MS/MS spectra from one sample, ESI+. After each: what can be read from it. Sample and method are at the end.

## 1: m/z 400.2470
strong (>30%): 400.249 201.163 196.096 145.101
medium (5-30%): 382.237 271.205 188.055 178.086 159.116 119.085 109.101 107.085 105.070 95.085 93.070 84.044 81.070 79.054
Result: Tentative: Altersetin (C24H33NO4, [M+H]+), CC=CC=CC1C=CC2CC(C)CCC2C1(C)C(O)=C1C(=O)C(C(C)O)N=C1O, or a close isomer. Alternative with the same formula: CC=CC=CC1C=CC2CC(C)CCC2C1(C)C(=O)c1c(O)[nH]c(C(C)O)c1O. It comes off at 341 s.
Peak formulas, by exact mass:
79.054 C6H7+
81.070 C6H9+
84.044 C4H6NO+
93.070 C7H9+
95.085 C7H11+
105.070 C8H9+
107.085 C8H11+
109.101 C8H13+
119.085 C9H11+
145.101 C11H13+
159.116 C12H15+
178.086 C10H12NO2+
196.096 C10H14NO3+
201.163 C15H21+ loss of C9H13NO4
382.237 C24H32NO3+ loss of H2O
400.249 precursor

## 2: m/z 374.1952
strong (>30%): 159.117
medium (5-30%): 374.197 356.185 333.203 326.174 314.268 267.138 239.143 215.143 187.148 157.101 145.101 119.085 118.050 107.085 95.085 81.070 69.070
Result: Likely formula C21H27NO5 ([M+H]+, ion C21H28NO5+). It comes off at 342 s.
Peak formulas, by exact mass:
69.070 C5H9+
81.070 C6H9+
95.085 C7H11+
107.085 C8H11+
118.050 C4H8NO3+
119.085 C9H11+
145.101 C11H13+
157.101 C12H13+
159.117 C12H15+
187.148 C14H19+ loss of C7H9NO5
215.143 C15H19O+ loss of C6H9NO4
239.143 C17H19O+ loss of C4H9NO4
267.138 C18H19O2+ loss of C3H9NO3
326.174 C20H24NO3+ loss of CH4O2
356.185 C21H26NO4+ loss of H2O
374.197 precursor
Ranked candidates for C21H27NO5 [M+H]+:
0.32 CC=C(C)C=C(C)C=CC=CC=C(C)C(=O)C12OC1C(O)(CCO)NC2=O
0.68 something else

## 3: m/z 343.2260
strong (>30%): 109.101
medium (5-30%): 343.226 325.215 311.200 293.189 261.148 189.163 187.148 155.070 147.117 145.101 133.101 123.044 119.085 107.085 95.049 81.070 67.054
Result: Composition C22H31O3+; not identified further. Class: Prenol lipids. It comes off at 343 s.
Peak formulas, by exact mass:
67.054 C5H7+
81.070 C6H9+
95.049 C6H7O+
107.085 C8H11+
109.101 C8H13+
119.085 C9H11+
123.044 C7H7O2+
133.101 C10H13+
145.101 C11H13+ loss of C11H18O3
147.117 C11H15+ loss of C11H16O3
155.070 C8H11O3+ loss of C14H20
187.148 C14H19+ loss of C8H12O3
189.163 C14H21+ loss of C8H10O3
261.148 C16H21O3+ loss of C6H10
293.189 C21H25O+ loss of CH6O2
311.200 C21H27O2+ loss of CH4O
325.215 C22H29O2+ loss of H2O
343.226 precursor

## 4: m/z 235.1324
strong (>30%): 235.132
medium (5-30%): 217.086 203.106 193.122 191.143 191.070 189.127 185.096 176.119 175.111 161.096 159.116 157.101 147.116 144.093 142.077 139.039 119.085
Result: Composition C14H19O3+; not identified further. It comes off at 345 s.
Peak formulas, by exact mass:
119.085 C9H11+ loss of C5H8O3
139.039 C7H7O3+ loss of C7H12
142.077 C11H10+•
144.093 C11H12+•
147.116 C11H15+ loss of C3H4O3
157.101 C12H13+ loss of C2H6O3
159.116 C12H15+ loss of C2H4O3
161.096 C11H13O+ loss of C3H6O2
175.111 C12H15O+ loss of C2H4O2
176.119 C12H16O+•
185.096 C13H13O+ loss of CH6O2
189.127 C13H17O+ loss of CH2O2
191.070 C11H11O3+ loss of C3H8
191.143 C13H19O+ loss of CO2
193.122 C12H17O2+ loss of C2H2O
203.106 C13H15O2+ loss of CH4O
235.132 precursor

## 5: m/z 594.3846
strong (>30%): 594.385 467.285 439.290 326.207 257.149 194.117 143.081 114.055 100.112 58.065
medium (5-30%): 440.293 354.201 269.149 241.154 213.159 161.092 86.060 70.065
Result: Composition C30H52N5O7+; not identified further. It comes off at 345 s.
Peak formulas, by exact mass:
58.065 C3H8N+
70.065 C4H8N+
86.060 C4H8NO+
100.112 C6H14N+
114.055 C5H8NO2+
143.081 C6H11N2O2+
161.092 C6H13N2O3+
194.117 C11H16NO2+
213.159 C11H21N2O2+
241.154 C12H21N2O3+
257.149 C12H21N2O4+
269.149 C13H21N2O4+
326.207 C16H28N3O4+
354.201 C17H28N3O5+
439.290 C22H39N4O5+ loss of C8H13NO2
467.285 C23H39N4O6+ loss of C7H13NO
594.385 precursor

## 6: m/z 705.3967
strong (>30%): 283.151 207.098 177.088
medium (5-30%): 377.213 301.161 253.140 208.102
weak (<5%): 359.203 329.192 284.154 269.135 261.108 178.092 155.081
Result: Unassigned. It comes off at 347 s.

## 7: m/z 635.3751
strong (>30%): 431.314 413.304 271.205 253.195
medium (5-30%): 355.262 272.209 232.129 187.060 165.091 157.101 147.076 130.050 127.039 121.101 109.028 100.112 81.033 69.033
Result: Likely formula C35H54O10 ([M+H]+, ion C35H55O10+). Class: Steroids and steroid derivatives. It comes off at 348 s.
Peak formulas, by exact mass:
69.033 C4H5O+
81.033 C5H5O+
109.028 C6H5O2+
121.101 C9H13+
127.039 C6H7O3+
157.101 C12H13+
165.091 C10H13O2+
187.060 C8H11O5+
253.195 C19H25+
271.205 C19H27O+
355.262 C24H35O2+
413.304 C27H41O3+
431.314 C27H43O4+

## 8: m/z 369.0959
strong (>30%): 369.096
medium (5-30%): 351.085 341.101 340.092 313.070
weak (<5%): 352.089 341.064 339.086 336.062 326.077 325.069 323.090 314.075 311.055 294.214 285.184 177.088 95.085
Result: Composition C20H17O7+; not identified further. Class: Anthracenes. It comes off at 350 s.
Peak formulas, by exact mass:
311.055 C17H11O6+ loss of C3H6O
313.070 C17H13O6+ loss of C3H4O
323.090 C19H15O5+ loss of CH2O2
325.069 C18H13O6+ loss of C2H4O
339.086 C19H15O6+ loss of CH2O
340.092 C19H16O6+•
341.064 C18H13O7+ loss of C2H4
341.101 C19H17O6+ loss of CO
351.085 C20H15O6+ loss of H2O
369.096 precursor

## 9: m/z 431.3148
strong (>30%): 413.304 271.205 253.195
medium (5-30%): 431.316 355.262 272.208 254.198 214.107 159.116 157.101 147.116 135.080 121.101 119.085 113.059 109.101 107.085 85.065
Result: Composition C27H43O4+; not identified further. Class: Steroids and steroid derivatives. It comes off at 353 s.
Peak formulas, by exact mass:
85.065 C5H9O+
107.085 C8H11+
109.101 C8H13+
113.059 C6H9O2+
119.085 C9H11+
121.101 C9H13+
135.080 C9H11O+
147.116 C11H15+
157.101 C12H13+
159.116 C12H15+
253.195 C19H25+ loss of C8H18O4
271.205 C19H27O+ loss of C8H16O3
355.262 C24H35O2+ loss of C3H8O2
413.304 C27H41O3+ loss of H2O
431.316 precursor

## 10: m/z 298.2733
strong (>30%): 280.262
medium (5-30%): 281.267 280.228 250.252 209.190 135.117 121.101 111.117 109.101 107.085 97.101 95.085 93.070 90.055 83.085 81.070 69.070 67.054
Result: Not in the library, but it fragments like SPB 17:1;O2 offset by +12.0000 = +C. (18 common, 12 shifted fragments) Ion C18H36NO2+, neutral C18H35NO2. Treat the relationship as a lead only. It comes off at 353 s.
Peak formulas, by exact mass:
67.054 C5H7+
69.070 C5H9+
81.070 C6H9+
83.085 C6H11+
93.070 C7H9+
95.085 C7H11+
97.101 C7H13+
107.085 C8H11+ loss of C10H25NO2
109.101 C8H13+ loss of C10H23NO2
111.117 C8H15+ loss of C10H21NO2
121.101 C9H13+ loss of C9H23NO2
135.117 C10H15+ loss of C8H21NO2
250.252 C17H32N+ loss of CH4O2
280.262 C18H34NO+ loss of H2O

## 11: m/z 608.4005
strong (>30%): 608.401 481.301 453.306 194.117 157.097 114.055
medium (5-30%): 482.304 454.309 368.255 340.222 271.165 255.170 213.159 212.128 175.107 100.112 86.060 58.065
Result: Composition C31H54N5O7+; not identified further. Class: Peptidomimetics. It comes off at 354 s.
Peak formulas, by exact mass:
58.065 C3H8N+
86.060 C4H8NO+
100.112 C6H14N+
114.055 C5H8NO2+
157.097 C7H13N2O2+
175.107 C7H15N2O3+
194.117 C11H16NO2+
212.128 C11H18NO3+
213.159 C11H21N2O2+
255.170 C13H23N2O3+
271.165 C13H23N2O4+
340.222 C17H30N3O4+
368.255 C19H34N3O4+
453.306 C23H41N4O5+ loss of C8H13NO2
481.301 C24H41N4O6+ loss of C7H13NO
608.401 precursor

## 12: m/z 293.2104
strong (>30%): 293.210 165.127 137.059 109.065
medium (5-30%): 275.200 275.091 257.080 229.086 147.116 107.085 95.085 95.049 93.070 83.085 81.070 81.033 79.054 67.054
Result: Composition C18H29O3+; not identified further. It comes off at 354 s.
Peak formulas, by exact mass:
67.054 C5H7+
79.054 C6H7+
81.033 C5H5O+
81.070 C6H9+
83.085 C6H11+
93.070 C7H9+
95.049 C6H7O+ loss of C12H22O2
95.085 C7H11+ loss of C11H18O3
107.085 C8H11+ loss of C10H18O3
109.065 C7H9O+ loss of C11H20O2
137.059 C8H9O2+ loss of C10H20O
147.116 C11H15+ loss of C7H14O3
165.127 C11H17O+ loss of C7H12O2
275.200 C18H27O2+ loss of H2O
293.210 precursor

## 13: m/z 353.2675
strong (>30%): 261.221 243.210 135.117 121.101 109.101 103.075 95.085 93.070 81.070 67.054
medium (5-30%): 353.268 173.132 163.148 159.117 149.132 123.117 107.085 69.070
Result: [M+H]+ of MG 18:3, C21H36O4. It comes off at 356 s.
Peak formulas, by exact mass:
67.054 C5H7+
69.070 C5H9+
81.070 C6H9+
93.070 C7H9+
95.085 C7H11+
103.075 C5H11O2+
107.085 C8H11+
109.101 C8H13+
121.101 C9H13+
123.117 C9H15+
135.117 C10H15+
149.132 C11H17+
159.117 C12H15+ loss of C9H22O4
163.148 C12H19+ loss of C9H18O4
173.132 C13H17+ loss of C8H20O4
243.210 C18H27+ loss of C3H10O4
261.221 C18H29O+ loss of C3H8O3
353.268 precursor

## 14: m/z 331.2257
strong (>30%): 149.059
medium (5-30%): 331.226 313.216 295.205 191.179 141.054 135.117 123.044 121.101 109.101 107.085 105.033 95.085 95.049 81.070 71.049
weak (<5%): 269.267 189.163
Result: Composition C21H31O3+; not identified further. Class: Prenol lipids. It comes off at 359 s.
Peak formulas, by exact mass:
71.049 C4H7O+
81.070 C6H9+
95.049 C6H7O+
95.085 C7H11+
105.033 C7H5O+
107.085 C8H11+
109.101 C8H13+
121.101 C9H13+
123.044 C7H7O2+
135.117 C10H15+ loss of C11H16O3
141.054 C7H9O3+ loss of C14H22
149.059 C9H9O2+ loss of C12H22O
189.163 C14H21+ loss of C7H10O3
191.179 C14H23+ loss of C7H8O3
295.205 C21H27O+ loss of 2 H2O
313.216 C21H29O2+ loss of H2O
331.226 precursor

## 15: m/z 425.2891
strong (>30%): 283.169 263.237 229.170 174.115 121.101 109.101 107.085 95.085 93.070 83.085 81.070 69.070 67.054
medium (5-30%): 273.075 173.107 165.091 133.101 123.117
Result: Composition C24H41O6+; not identified further. It comes off at 359 s.
Peak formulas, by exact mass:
67.054 C5H7+
69.070 C5H9+
81.070 C6H9+
83.085 C6H11+
93.070 C7H9+
95.085 C7H11+
107.085 C8H11+
109.101 C8H13+
121.101 C9H13+
123.117 C9H15+
133.101 C10H13+
165.091 C10H13O2+
263.237 C18H31O+ loss of C6H10O5

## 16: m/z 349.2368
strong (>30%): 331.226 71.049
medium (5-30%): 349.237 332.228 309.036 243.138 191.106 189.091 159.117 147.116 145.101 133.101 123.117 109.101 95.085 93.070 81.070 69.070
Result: Best ion formula, uncertain: C21H33O4+. It comes off at 361 s.
Peak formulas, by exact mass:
69.070 C5H9+
71.049 C4H7O+
81.070 C6H9+
93.070 C7H9+
95.085 C7H11+
109.101 C8H13+
123.117 C9H15+
133.101 C10H13+
145.101 C11H13+
147.116 C11H15+
159.117 C12H15+ loss of C9H18O4
189.091 C12H13O2+ loss of C9H20O2
191.106 C12H15O2+ loss of C9H18O2
331.226 C21H31O3+ loss of H2O
349.237 precursor

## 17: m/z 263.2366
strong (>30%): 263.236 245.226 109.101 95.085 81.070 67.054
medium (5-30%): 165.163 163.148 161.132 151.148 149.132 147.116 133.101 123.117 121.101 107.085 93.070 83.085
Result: Composition C18H31O+; not identified further. Class: Fatty Acyls. It comes off at 362 s.
Peak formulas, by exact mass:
67.054 C5H7+ loss of C13H24O
81.070 C6H9+ loss of C12H22O
83.085 C6H11+ loss of C12H20O
93.070 C7H9+ loss of C11H22O
95.085 C7H11+ loss of C11H20O
107.085 C8H11+ loss of C10H20O
109.101 C8H13+ loss of C10H18O
121.101 C9H13+ loss of C9H18O
123.117 C9H15+ loss of C9H16O
133.101 C10H13+ loss of C8H18O
147.116 C11H15+ loss of C7H16O
149.132 C11H17+ loss of C7H14O
151.148 C11H19+ loss of C7H12O
161.132 C12H17+ loss of C6H14O
163.148 C12H19+ loss of C6H12O
165.163 C12H21+ loss of C6H10O
245.226 C18H29+ loss of H2O
263.236 precursor

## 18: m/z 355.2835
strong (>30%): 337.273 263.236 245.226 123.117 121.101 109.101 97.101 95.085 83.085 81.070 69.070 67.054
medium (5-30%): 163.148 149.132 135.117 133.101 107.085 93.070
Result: Composition C21H39O4+; not identified further. It comes off at 367 s.
Peak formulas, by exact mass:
67.054 C5H7+
69.070 C5H9+
81.070 C6H9+
83.085 C6H11+
93.070 C7H9+
95.085 C7H11+
97.101 C7H13+
107.085 C8H11+
109.101 C8H13+
121.101 C9H13+
123.117 C9H15+
133.101 C10H13+
135.117 C10H15+
149.132 C11H17+
163.148 C12H19+ loss of C9H20O4
245.226 C18H29+ loss of C3H10O4
263.236 C18H31O+ loss of C3H8O3
337.273 C21H37O3+ loss of H2O

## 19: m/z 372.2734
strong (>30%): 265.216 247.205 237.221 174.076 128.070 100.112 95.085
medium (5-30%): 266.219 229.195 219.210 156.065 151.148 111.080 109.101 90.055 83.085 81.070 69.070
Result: Likely formula C20H37NO5 ([M+H]+, ion C20H38NO5+). It comes off at 368 s.
Peak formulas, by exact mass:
69.070 C5H9+
81.070 C6H9+
83.085 C6H11+
90.055 C3H8NO2+
95.085 C7H11+
100.112 C6H14N+
109.101 C8H13+
111.080 C7H11O+
128.070 C6H10NO2+
151.148 C11H19+
156.065 C7H10NO3+
174.076 C7H12NO4+ loss of C13H26O
219.210 C16H27+ loss of C4H11NO5
229.195 C17H25+ loss of C3H13NO5
237.221 C16H29O+ loss of C4H9NO4
247.205 C17H27O+ loss of C3H11NO4
265.216 C17H29O2+ loss of C3H9NO3

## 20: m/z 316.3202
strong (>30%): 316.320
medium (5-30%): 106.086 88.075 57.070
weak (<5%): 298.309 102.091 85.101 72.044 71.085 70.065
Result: Composition C19H42NO2+; not identified further. It comes off at 368 s.
Peak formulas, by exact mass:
57.070 C4H9+
71.085 C5H11+
85.101 C6H13+
316.320 precursor

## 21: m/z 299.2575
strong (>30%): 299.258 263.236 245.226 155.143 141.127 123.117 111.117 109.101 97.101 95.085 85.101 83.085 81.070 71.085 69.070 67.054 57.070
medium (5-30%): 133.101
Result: Likely formula C18H34O3 ([M+H]+, ion C18H35O3+). Class: Fatty Acyls. It comes off at 369 s.
Peak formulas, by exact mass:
57.070 C4H9+
67.054 C5H7+
69.070 C5H9+
71.085 C5H11+
81.070 C6H9+
83.085 C6H11+
85.101 C6H13+
95.085 C7H11+
97.101 C7H13+
109.101 C8H13+ loss of C10H22O3
111.117 C8H15+ loss of C10H20O3
123.117 C9H15+ loss of C9H20O3
133.101 C10H13+ loss of C8H22O3
141.127 C9H17O+ loss of C9H18O2
155.143 C10H19O+ loss of C8H16O2
245.226 C18H29+ loss of 3 H2O
263.236 C18H31O+ loss of 2 H2O
299.258 precursor
Ranked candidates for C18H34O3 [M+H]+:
0.46 9-Oxooctadecanoic acid, CCCCCCCCCC(=O)CCCCCCCC(=O)O
0.05 10-Oxooctadecanoic acid, CCCCCCCCC(=O)CCCCCCCCC(=O)O
0.04 FA 18:1+1O, CCCCCCCCC1OC1CCCCCCCC(=O)O
0.45 something else

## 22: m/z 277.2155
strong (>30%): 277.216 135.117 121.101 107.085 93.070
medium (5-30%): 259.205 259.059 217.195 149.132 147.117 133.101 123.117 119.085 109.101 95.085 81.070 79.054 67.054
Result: Composition C18H29O2+; not identified further. It comes off at 369 s.
Peak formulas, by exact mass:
67.054 C5H7+
79.054 C6H7+ loss of C12H22O2
81.070 C6H9+ loss of C12H20O2
93.070 C7H9+ loss of C11H20O2
95.085 C7H11+ loss of C11H18O2
107.085 C8H11+ loss of C10H18O2
109.101 C8H13+ loss of C10H16O2
119.085 C9H11+ loss of C9H18O2
121.101 C9H13+ loss of C9H16O2
123.117 C9H15+ loss of C9H14O2
133.101 C10H13+ loss of C8H16O2
135.117 C10H15+ loss of C8H14O2
147.117 C11H15+ loss of C7H14O2
149.132 C11H17+ loss of C7H12O2
217.195 C16H25+ loss of C2H4O2
259.205 C18H27O+ loss of H2O
277.216 precursor

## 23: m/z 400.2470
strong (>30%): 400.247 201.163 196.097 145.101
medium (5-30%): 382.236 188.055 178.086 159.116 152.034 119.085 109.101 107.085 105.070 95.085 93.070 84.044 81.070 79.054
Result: [M+H]+, C24H33NO4, CC=CC=CC1C=CC2CC(C)CCC2C1(C)C(O)=C1C(=O)C(C(C)O)N=C1O, Altersetin [level 2] Alternative with the same formula: CC=CC=CC1C=CC2CC(C)CCC2C1(C)C(=O)c1c(O)[nH]c(C(C)O)c1O. It comes off at 373 s.
Peak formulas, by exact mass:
79.054 C6H7+
81.070 C6H9+
84.044 C4H6NO+
93.070 C7H9+
95.085 C7H11+
105.070 C8H9+
107.085 C8H11+
109.101 C8H13+
119.085 C9H11+
145.101 C11H13+
152.034 C7H6NO3+
159.116 C12H15+
178.086 C10H12NO2+
196.097 C10H14NO3+
201.163 C15H21+ loss of C9H13NO4
382.236 C24H32NO3+ loss of H2O
400.247 precursor

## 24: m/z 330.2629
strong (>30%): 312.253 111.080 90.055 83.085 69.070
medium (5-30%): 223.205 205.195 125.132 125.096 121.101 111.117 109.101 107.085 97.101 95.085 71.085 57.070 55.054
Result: Likely formula C18H35NO4 ([M+H]+, ion C18H36NO4+). Class: Carboxylic acids and derivatives. It comes off at 373 s.
Peak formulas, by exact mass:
55.054 C4H7+
57.070 C4H9+
69.070 C5H9+
71.085 C5H11+
83.085 C6H11+
90.055 C3H8NO2+
95.085 C7H11+
97.101 C7H13+
107.085 C8H11+
109.101 C8H13+
111.080 C7H11O+
111.117 C8H15+
121.101 C9H13+
125.096 C8H13O+
125.132 C9H17+
205.195 C15H25+ loss of C3H11NO4
223.205 C15H27O+ loss of C3H9NO3
312.253 C18H34NO3+ loss of H2O

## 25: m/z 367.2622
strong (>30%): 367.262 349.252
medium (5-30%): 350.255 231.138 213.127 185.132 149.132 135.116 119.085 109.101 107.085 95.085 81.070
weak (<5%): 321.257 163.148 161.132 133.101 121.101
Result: Composition C25H35O2+; not identified further. Class: Prenol lipids. It comes off at 376 s.
Peak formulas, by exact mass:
81.070 C6H9+
95.085 C7H11+
107.085 C8H11+
109.101 C8H13+
119.085 C9H11+
121.101 C9H13+
133.101 C10H13+
135.116 C10H15+
149.132 C11H17+
161.132 C12H17+
163.148 C12H19+
185.132 C14H17+ loss of C11H18O2
213.127 C15H17O+ loss of C10H18O
231.138 C15H19O2+ loss of C10H16
321.257 C24H33+ loss of CH2O2
349.252 C25H33O+ loss of H2O
367.262 precursor

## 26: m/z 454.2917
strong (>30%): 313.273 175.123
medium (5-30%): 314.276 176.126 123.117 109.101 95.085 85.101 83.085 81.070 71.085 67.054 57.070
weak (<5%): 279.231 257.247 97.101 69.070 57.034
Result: [M+H]+ of LPE 16:0, C21H44NO7P (rule-based lipid annotation). Branching and the place of the chain on the backbone are not determined. It comes off at 378 s.
Peak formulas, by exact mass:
57.070 C4H9+
67.054 C5H7+
69.070 C5H9+
71.085 C5H11+
81.070 C6H9+
83.085 C6H11+
85.101 C6H13+
95.085 C7H11+
109.101 C8H13+
123.117 C9H15+
313.273 C19H37O3+ loss of C2H8NO4P

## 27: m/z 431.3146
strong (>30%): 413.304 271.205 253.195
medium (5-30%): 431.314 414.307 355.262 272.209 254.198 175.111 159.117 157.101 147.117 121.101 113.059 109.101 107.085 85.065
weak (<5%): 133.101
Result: Level 3: related to the [M+H]+ ion of diosgenin, CC1CCC2(OC1)OC1CC3C4CC=C5CC(O)CCC5(C)C4CCC3(C)C1C2C, with +O (+15.9949 Da). (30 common, 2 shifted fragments) That gives C27H42O4 ([M+H]+). Probably an extra oxygen (hydroxylated or oxidized form); the site is not known. The formula is firmer than the structure. It comes off at 378 s.
Peak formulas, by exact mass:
107.085 C8H11+
109.101 C8H13+
121.101 C9H13+
133.101 C10H13+
147.117 C11H15+
157.101 C12H13+
159.117 C12H15+
175.111 C12H15O+
253.195 C19H25+ loss of C8H18O4
271.205 C19H27O+ loss of C8H16O3
431.314 precursor

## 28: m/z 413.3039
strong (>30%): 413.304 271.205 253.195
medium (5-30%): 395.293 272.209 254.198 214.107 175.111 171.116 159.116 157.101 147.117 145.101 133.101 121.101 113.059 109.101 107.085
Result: Composition C27H41O3+; not identified further. Class: Steroids and steroid derivatives. It comes off at 378 s.
Peak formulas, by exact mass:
107.085 C8H11+
109.101 C8H13+
113.059 C6H9O2+
121.101 C9H13+
133.101 C10H13+
145.101 C11H13+
147.117 C11H15+
157.101 C12H13+
159.116 C12H15+
171.116 C13H15+
175.111 C12H15O+
253.195 C19H25+ loss of C8H16O3
271.205 C19H27O+ loss of C8H14O2
395.293 C27H39O2+ loss of H2O
413.304 precursor

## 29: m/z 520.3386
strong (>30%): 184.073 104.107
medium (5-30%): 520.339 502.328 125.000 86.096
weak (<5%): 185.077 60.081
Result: [M+H]+ of LPC 18:2, C26H50NO7P (rule-based lipid annotation). It comes off at 379 s.
Peak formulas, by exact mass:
60.081 C3H10N+
86.096 C5H12N+
104.107 C5H14NO+
125.000 C2H6O4P+
184.073 C5H15NO4P+
502.328 C26H49NO6P+ loss of H2O
520.339 precursor

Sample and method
Organism or sample type: Alternaria
MS platform: Q Exactive
Study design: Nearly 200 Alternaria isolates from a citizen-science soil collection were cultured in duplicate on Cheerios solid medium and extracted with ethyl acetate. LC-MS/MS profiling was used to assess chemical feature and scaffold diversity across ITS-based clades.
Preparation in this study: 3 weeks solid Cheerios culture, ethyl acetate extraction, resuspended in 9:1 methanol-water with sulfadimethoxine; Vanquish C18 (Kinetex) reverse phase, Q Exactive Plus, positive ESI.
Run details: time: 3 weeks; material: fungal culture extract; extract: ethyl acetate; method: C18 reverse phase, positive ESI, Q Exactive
Study: Chemical and Genetic Fungal Diversity
